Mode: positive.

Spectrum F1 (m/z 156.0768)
{"mass_to_charge": [62.9823,74.0969,82.0530,83.0609,93.0451,95.0608,100.1125,110.0716,130.0631,156.0766], "I": [11,21,13,33,21,68,29,1000,19,125], "label": ["","","","C4H7N2+ (*Cc1cnc[nH]1)","C5H5N2+","C5H7N2+","","C5H8N3+ histidine immonium","","C6H10N3O2+ (precursor)"]}
[M+H]+, C6H9N3O2, C(N)(Cc1cnc[nH]1)C(=O)O, histidine [level 2]. Class: Organic acids and derivatives > Carboxylic acids and derivatives. RT = 37 s

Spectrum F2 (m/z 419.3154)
{"mass_to_charge": [57.0705,71.0862,85.1017,149.0233,226.0165,323.1398], "I": [632,1000,518,920,61,41], "label": ["C4H9+","C5H11+","C6H13+","C8H5O3+","",""]}
Formula C26H42O4 ([M+H]+), rings plus double bonds: 6. No structure assigned. RT = 244 s

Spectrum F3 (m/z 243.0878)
{"mass_to_charge": [75.8944,172.0869,190.0972,198.0663,200.0820,216.0769,228.2039,243.0878], "I": [17,278,20,34,64,291,19,1000], "label": ["","C10H10N3+","","C11H8N3O+","C11H10N3O+","C11H10N3O2+","","C12H11N4O2+ (precursor)"]}
[M+H]+, C12H10N4O2, Cc1cc2nc3nc(O)nc(O)c3nc2cc1C, lumichrome [level 2]. Class: Organoheterocyclic compounds / Pteridines and derivatives. RT = 294 s

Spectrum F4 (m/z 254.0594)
{"mass_to_charge": [68.0500,92.0501,93.0577,99.0553,108.0447,147.0790,148.0865,156.0114,160.0872,165.8422,178.8990,188.0819,254.0588], "I": [73,247,127,186,477,96,52,1000,86,42,40,91,184], "label": ["C4H6N+","C6H6N+","C6H7N+•","C4H7N2O+","C6H6NO+","","C8H10N3+","C6H6NO2S+","C9H10N3+","","","C10H10N3O+","C10H12N3O3S+ (precursor)"]}
C10H12N3O3S+; most likely C10H11N3O3S as [M+H]+. No structure assigned. Likely class: Benzene and substituted derivatives. RT = 286 s

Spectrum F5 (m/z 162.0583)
{"mass_to_charge": [56.0501,58.9958,70.0659,74.0065,74.0607,75.0271,84.0450,86.9908,102.0012,102.0555,116.0166,116.0534,120.0116,120.0660,134.0271,144.0657,156.9747,162.0589], "I": [70,45,41,935,56,47,135,51,262,65,74,99,189,40,1000,46,118,570], "label": ["C3H6N+","C2H3S+","C4H8N+","C2H4NS+","C3H8NO+","C3H7S+","C4H6NO+","C3H3OS+","C3H4NOS+","C4H8NO2+","C4H6NOS+","C5H10NS+","C3H6NO2S+","","C4H8NO2S+","","","C6H12NO2S+ (precursor)"]}
The ion is C6H12NO2S+. This ion alone may not settle the call. RT = 44 s

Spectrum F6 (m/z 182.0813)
{"mass_to_charge": [88.0398,91.0548,95.0494,116.9662,119.0494,121.0651,123.0442,130.9823,136.0758,137.0460,144.9975,147.0441,154.0716,159.0130,165.0547,176.9740,182.0813], "I": [23,91,46,14,291,12,424,13,1000,73,16,180,11,67,315,13,26], "label": ["","C7H7+","C6H7O+","","C8H7O+","","C7H7O2+","","C8H10NO+","","","C9H7O2+","","","C9H9O3+","","C9H12NO3+ (precursor)"]}
C9H11NO3, seen as [M+H]+. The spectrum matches Tyrosine, NC(Cc1ccc(O)cc1)C(=O)O (MSI level 2). Belongs to Organic acids and derivatives > Carboxylic acids and derivatives. RT = 53 s

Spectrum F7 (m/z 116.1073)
{"mass_to_charge": [55.0549,56.0502,57.0706,58.0658,60.0450,60.0814,70.0657,71.0690,71.0863,72.0814,74.0606,74.0970,74.9382,81.0705,88.0762,98.0603,98.0968,116.1072], "I": [113,252,88,378,276,89,506,95,77,138,297,471,96,133,170,82,721,1000], "label": ["C4H7+","C3H6N+","C4H9+","C3H8N+","C2H6NO+","C3H10N+","C4H8N+","","C5H11+","C4H10N+","C3H8NO+","C4H12N+","","C6H9+","C4H10NO+","","C6H12N+","C6H14NO+ (precursor)"]}
The ion is C6H14NO+. RT = 19 s

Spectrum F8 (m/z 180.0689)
{"mass_to_charge": [56.0502,60.0449,75.0268,84.0448,88.0398,116.0708,120.8794,163.0423,180.0684], "I": [131,20,18,25,1000,126,11,82,41], "label": ["C3H6N+","","","","C3H6NO2+","C5H10NO2+","","C6H11O3S+","C6H14NO3S+ (precursor)"]}
C6H14NO3S+; most likely C6H13NO3S as [M+H]+. No structure assigned. Likely class: Carboxylic acids and derivatives. RT = 55 s

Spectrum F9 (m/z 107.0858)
{"mass_to_charge": [53.0392,65.0394,79.0548,80.0499,81.0703,91.0546,92.0578,95.0495,105.0449,105.0702,107.0859], "I": [24,21,1000,11,10,492,48,75,17,169,275], "label": ["","","C6H7+","","","C7H7+","","","","","C8H11+ (precursor)"]}
The ion is C8H11+. RT = 13 s.
Ranked candidates for C8H12O [M+H-H2O]+: 0.07 2,5-dimethylcyclohexa-2,4-dien-1-ol, CC1=CC=C(C)C(O)C1; 0.06 1,5-dimethylcyclohexa-2,4-dien-1-ol, CC1=CC=CC(C)(O)C1; 0.05 1,4-dimethylcyclohexa-2,4-dien-1-ol, CC1=CCC(C)(O)C=C1; 0.82 something else

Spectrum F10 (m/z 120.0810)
{"mass_to_charge": [79.0548,80.0500,91.0546,92.0581,93.0703,95.0496,103.0545,118.0653,120.0809], "I": [7,5,49,16,121,20,506,12,1000], "label": ["","","C7H7+","","C7H9+","","C8H7+","","C8H10N+ (precursor)"]}
The ion is C8H10N+. RT = 60 s

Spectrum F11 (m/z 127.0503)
{"mass_to_charge": [54.0344,55.9350,56.0501,58.0657,70.0290,82.0291,84.0450,84.0814,85.0655,86.0969,96.0083,109.0400,110.0239,116.9665,127.0503], "I": [30,137,53,29,18,48,144,76,17,21,48,152,449,35,1000], "label": ["C3H4N+","","C3H6N+","","","C4H4NO+","C4H6NO+","","","","","C5H5N2O+","C5H4NO2+","","C5H7N2O2+ (precursor)"]}
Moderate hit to Thymine, [nH]1cc(C)c(=O)[nH]c1=O; C5H6N2O2 as [M+H]+. The formula is firmer than the structure. Belongs to Diazines. RT = 60 s

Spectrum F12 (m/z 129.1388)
{"mass_to_charge": [58.0658,62.9824,63.0448,70.0657,72.0811,83.0607,84.0447,84.0813,112.1124,129.1389], "I": [183,36,26,26,111,37,66,598,1000,317], "label": ["C3H8N+","","","","C4H10N+","","","C5H10N+","C7H14N+","C7H17N2+ (precursor)"]}
C7H17N2+; most likely C7H16N2 as [M+H]+. No structure assigned. Likely class: Organonitrogen compounds. RT = 36 s.
Ranked candidates for C7H16N2 [M+H]+: 0.23 3-pyrrolidin-1-ylpropan-1-amine, NCCCN1CCCC1; 0.77 something else

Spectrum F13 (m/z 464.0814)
{"mass_to_charge": [50.9637,61.9503,97.0285,101.9053,136.0617,162.0776,192.0520,206.0674,225.1183,234.0612,252.0437,252.0728,271.3176,380.2718], "I": [51,33,62,42,154,183,98,92,41,51,66,1000,42,35], "label": ["","","C5H5O2+","","","C7H8N5+","C7H6N5O2+","C8H8N5O2+","","","","","",""]}
2-[[9-[(2S,3S,4R,5R)-3,4-dihydroxy-5-(phosphonooxymethyl)oxolan-2-yl]purin-6-yl]amino]butanedioic acid, C14H18N5O11P, [M+H]+, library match (level 2). SMILES C1(COP(=O)(O)O)OC(n2cnc3c(NC(CC(=O)O)C(=O)O)ncnc32)C(O)C1O. (Purine nucleotides). RT = 92 s

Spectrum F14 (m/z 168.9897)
{"mass_to_charge": [57.0454,57.0704,70.9153,98.9846,112.9999,116.9666,122.9844,140.9949,150.9792,168.9902], "I": [57,33,29,591,34,76,621,179,1000,255], "label": ["","","","H4O4P+","","","C2H4O4P+","C2H6O5P+","C3H4O5P+","C3H6O6P+ (precursor)"]}
C3H6O6P+; most likely C3H5O6P as [M+H]+. No structure assigned. RT = 136 s.
Ranked candidates for C3H5O6P [M+H]+: 0.30 Phosphoenolpyruvate, C=C(OP(=O)(O)O)C(=O)O; 0.06 O=CC(C=O)OP(=O)(O)O (in silico); 0.04 O=C(CO)C(=O)P(=O)(O)O (in silico); 0.04 Phosphonopyruvate, O=C(O)C(=O)CP(=O)(O)O; 0.56 something else

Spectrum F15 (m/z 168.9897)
{"mass_to_charge": [57.0453,70.0655,95.0601,98.9845,112.9995,116.9661,122.9844,125.0707,130.9820,140.9948,145.9978,150.9791,151.0506,156.9975,168.9893], "I": [39,71,24,599,29,73,559,95,113,221,34,1000,32,47,208], "label": ["","","","H4O4P+","","","C2H4O4P+","","","C2H6O5P+","","C3H4O5P+","","","C3H6O6P+ (precursor)"]}
C3H6O6P+; most likely C3H5O6P as [M+H]+. No structure assigned. RT = 68 s.
Ranked candidates for C3H5O6P [M+H]+: 0.30 Phosphoenolpyruvate, C=C(OP(=O)(O)O)C(=O)O; 0.06 O=CC(C=O)OP(=O)(O)O (in silico); 0.04 O=C(CO)C(=O)P(=O)(O)O (in silico); 0.04 Phosphonopyruvate, O=C(O)C(=O)CP(=O)(O)O; 0.56 something else

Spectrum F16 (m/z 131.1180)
{"mass_to_charge": [55.0549,60.0451,60.0564,72.0450,72.0813,100.0761,114.0916,131.1180], "I": [29,62,21,264,982,10,1000,75], "label": ["","C2H6NO+","","C3H6NO+","C4H10N+","","C6H12NO+","C6H15N2O+ (precursor)"]}
The ion is C6H15N2O+. Likely class: Carboximidic acids and derivatives. May be an in-source fragment. RT = 40 s

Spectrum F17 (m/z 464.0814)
{"mass_to_charge": [78.9884,97.0288,136.0618,162.0775,192.0510,195.7975,206.0674,234.0617,252.0724,354.1059,365.7056], "I": [40,47,126,130,105,41,90,62,1000,54,46], "label": ["","C5H5O2+","C5H6N5+ protonated adenine","C7H8N5+","C6H10NO6+","","C8H8N5O2+","C8H12NO7+","","",""]}
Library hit: 2-[[9-[(2S,3S,4R,5R)-3,4-dihydroxy-5-(phosphonooxymethyl)oxolan-2-yl]purin-6-yl]amino]butanedioic acid; C14H18N5O11P; [M+H]+; O=C(O)CC(Nc1ncnc2c1ncn2C1OC(COP(=O)(O)O)C(O)C1O)C(=O)O. Class: Nucleosides, nucleotides, and analogues > Purine nucleotides. RT = 124 s

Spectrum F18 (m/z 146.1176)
{"mass_to_charge": [55.9350,57.0340,58.0656,72.0814,72.9376,75.0921,86.0969,90.9480,112.1124,118.0656,118.9674,129.1386,146.1177], "I": [75,64,70,885,64,46,1000,103,223,130,35,50,39], "label": ["","C3H5O+","C3H8N+","C4H10N+","","","C5H12N+","","","","","","C7H16NO2+ (precursor)"]}
The ion is C7H16NO2+. Likely class: Carboxylic acids and derivatives. RT = 65 s

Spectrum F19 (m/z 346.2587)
{"mass_to_charge": [57.0706,58.0658,72.0814,73.0288,99.0081,100.1124,114.1280,118.1228,143.0335,156.1747,174.1855,225.1221,234.1332,272.1854,276.1026,290.1961,346.2585], "I": [40,82,153,24,12,250,171,17,24,870,131,20,11,106,9,123,1000], "label": ["C4H9+","C3H8N+","C4H10N+","","","C6H14N+","C7H16N+","","","C10H22N+","C10H24NO+","","","C14H26NO4+","","C14H28NO5+","C18H36NO5+ (precursor)"]}
The ion is C18H36NO5+. Likely class: Carboxylic acids and derivatives. RT = 373 s

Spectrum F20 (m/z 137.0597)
{"mass_to_charge": [53.0391,55.9349,57.0705,67.0549,68.0499,69.0704,79.0546,81.0455,81.0704,91.0547,93.0703,95.0496,95.0606,95.0860,105.0338,105.0446,109.1014,137.0594], "I": [101,94,125,143,46,58,77,44,928,1000,468,417,86,989,647,91,67,241], "label": ["C4H5+","","","C5H7+","","","C6H7+","","C6H9+","C7H7+","C7H9+","C6H7O+","","","C7H5O+","","","C8H9O2+ (precursor)"]}
C8H9O2+; most likely C8H8O2 as [M+H]+. No structure assigned. Likely class: Benzene and substituted derivatives. RT = 17 s.
Ranked candidates for C8H8O2 [M+H]+: 0.38 Methyl benzoate, COC(=O)c1ccccc1; 0.62 something else

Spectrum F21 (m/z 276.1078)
{"mass_to_charge": [60.0450,81.0341,84.0449,96.0448,97.0288,98.0604,99.0443,109.0287,126.0551,127.0390,138.0550,144.0655,168.0655,186.0761], "I": [18,22,71,70,26,84,12,37,213,25,1000,244,110,49], "label": ["","","C4H6NO+","C5H6NO+","","C5H8NO+","","","C6H8NO2+","","C7H8NO2+","C6H10NO3+","C8H10NO3+","C8H12NO4+"]}
The ion is C11H18NO7+. Likely class: Organooxygen compounds. RT = 72 s

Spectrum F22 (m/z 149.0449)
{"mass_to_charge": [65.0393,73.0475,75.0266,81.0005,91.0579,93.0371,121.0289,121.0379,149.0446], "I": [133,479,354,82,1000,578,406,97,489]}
Not annotated. RT = 289 s

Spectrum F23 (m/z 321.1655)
{"mass_to_charge": [74.0971,96.0448,96.8606,97.0288,98.0603,109.0284,126.0552,127.0393,132.9863,138.0551,144.0655,168.0655,186.0762,228.9779,246.9888,276.1086,303.3332,303.6685], "I": [18,19,17,24,53,19,180,27,18,1000,208,291,279,55,22,118,22,18], "label": ["","","","","C5H8NO+","","C6H8NO2+","","","C7H8NO2+","C6H10NO3+","C8H10NO3+","C8H12NO4+","","","C11H18NO7+","",""]}
The ion is C13H25N2O7+. Likely class: Organooxygen compounds. RT = 70 s

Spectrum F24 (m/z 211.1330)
{"mass_to_charge": [69.0704,71.0498,95.0856,97.0648,99.0803,107.0858,109.1015,111.0444,123.0807,125.0963,141.0910,151.1115,153.0911,165.1270,193.1230,193.1591,205.9269,211.1327], "I": [127,121,85,37,36,43,37,208,1000,216,42,124,773,95,63,147,80,812], "label": ["C5H9+","C4H7O+","C7H11+","","","C8H11+","","C6H7O2+","C8H11O+","C8H13O+","C8H13O2+","C10H15O+","C9H13O2+","C11H17O+","C12H17O2+","","","C12H19O3+ (precursor)"]}
The ion is C12H19O3+. RT = 378 s

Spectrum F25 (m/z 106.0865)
{"mass_to_charge": [56.9653,70.0657,87.0500,88.0762,106.0864], "I": [83,1000,47,903,474], "label": ["","C4H8N+","","C4H10NO+","C4H12NO2+ (precursor)"]}
C4H12NO2+; most likely C4H11NO2 as [M+H]+. No structure assigned. RT = 77 s.
Ranked candidates for C4H11NO2 [M+H]+: 0.38 Diethanolamine, OCCNCCO; 0.07 1-amino-2-methylpropane-1,2-diol, CC(C)(O)C(N)O; 0.55 something else

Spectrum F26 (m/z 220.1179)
{"mass_to_charge": [57.0704,59.0496,67.0547,69.0703,72.0450,85.0653,90.0554,95.0493,98.0242,103.0757,116.0344,124.0759,142.0865,160.0965,166.0858,184.0967,202.1073,220.1180], "I": [41,35,28,39,117,80,1000,41,99,95,143,136,79,30,27,203,253,185], "label": ["C4H9+","C3H7O+","C5H7+","C5H9+","C3H6NO+","C5H9O+","C3H8NO2+","C6H7O+","C4H4NO2+","C5H11O2+ (*C(O)C(C)(C)CO)","C4H6NO3+ (*C(=O)NCCC(=O)O)","C7H10NO+","C7H12NO2+","C7H14NO3+ (*CNC(=O)C(O)C(C)(C)CO)","C9H12NO2+","C9H14NO3+","C9H16NO4+","C9H18NO5+ (precursor)"]}
[M+H]+ of pantothenic acid (C9H17NO5); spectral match. CC(C)(CO)C(O)C(=O)NCCC(=O)O. Class: Organic oxygen compounds / Organooxygen compounds. RT = 79 s

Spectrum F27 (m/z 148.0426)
{"mass_to_charge": [56.0502,74.0065,84.0449,88.0222,88.0396,102.0011,102.0379,102.0553,120.0115,120.0444,130.0290,130.0499,133.0191,148.0424], "I": [17,1000,396,33,16,209,45,86,532,16,12,43,14,378], "label": ["","C2H4NS+","C4H6NO+","","","C3H4NOS+","C4H8NS+","C4H8NO2+","C3H6NO2S+","","","","","C5H10NO2S+ (precursor)"]}
The ion is C5H10NO2S+. Likely class: Carboxylic acids and derivatives. RT = 47 s

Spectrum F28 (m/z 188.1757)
{"mass_to_charge": [58.0658,72.0450,72.0813,84.0812,100.0760,112.1123,114.0915,117.1024,129.1384,131.1180,143.1179,170.1650,171.1490,188.1756], "I": [134,51,1000,34,762,100,276,74,10,44,20,11,582,505], "label": ["C3H8N+","C3H6NO+","C4H10N+","","C5H10NO+ (*CCCNC(C)=O)","C7H14N+","C6H12NO+ (*CCCCNC(C)=O)","C5H13N2O+","","C6H15N2O+ (*NCCCCNC(C)=O)","","","C9H19N2O+","C9H22N3O+ (precursor)"]}
[M+H]+ of C9H21N3O: N8-Acetylspermidine, CC(=O)NCCCCNCCCN. Likely class: Carboximidic acids and derivatives. RT = 42 s.
Ranked candidates for C9H21N3O [M+H]+: 0.95 N8-Acetylspermidine, CC(=O)NCCCCNCCCN; 0.05 something else

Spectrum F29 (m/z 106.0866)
{"mass_to_charge": [70.0658,88.0761,103.9967,106.0866], "I": [1000,872,47,560], "label": ["C4H8N+","C4H10NO+","","C4H12NO2+ (precursor)"]}
The ion is C4H12NO2+. RT = 30 s.
Ranked candidates for C4H11NO2 [M+H]+: 0.14 Diethanolamine, OCCNCCO; 0.05 Threoninol, CC(O)C(N)CO; 0.05 1-aminobutane-1,3-diol, CC(O)CC(N)O; 0.05 3-aminobutane-1,3-diol, CC(N)(O)CCO; 0.05 1-(methylamino)propane-2,2-diol, CNCC(C)(O)O; 0.66 something else

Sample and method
Species: Escherichia coli
MS platform: Q Exactive HF
Study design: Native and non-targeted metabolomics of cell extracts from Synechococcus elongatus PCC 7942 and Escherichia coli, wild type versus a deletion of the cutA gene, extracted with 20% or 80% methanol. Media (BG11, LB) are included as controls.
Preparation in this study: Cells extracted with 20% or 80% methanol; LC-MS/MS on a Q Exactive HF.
Sample metadata: extract: 20% methanol; genotype: cutA deletion
Project: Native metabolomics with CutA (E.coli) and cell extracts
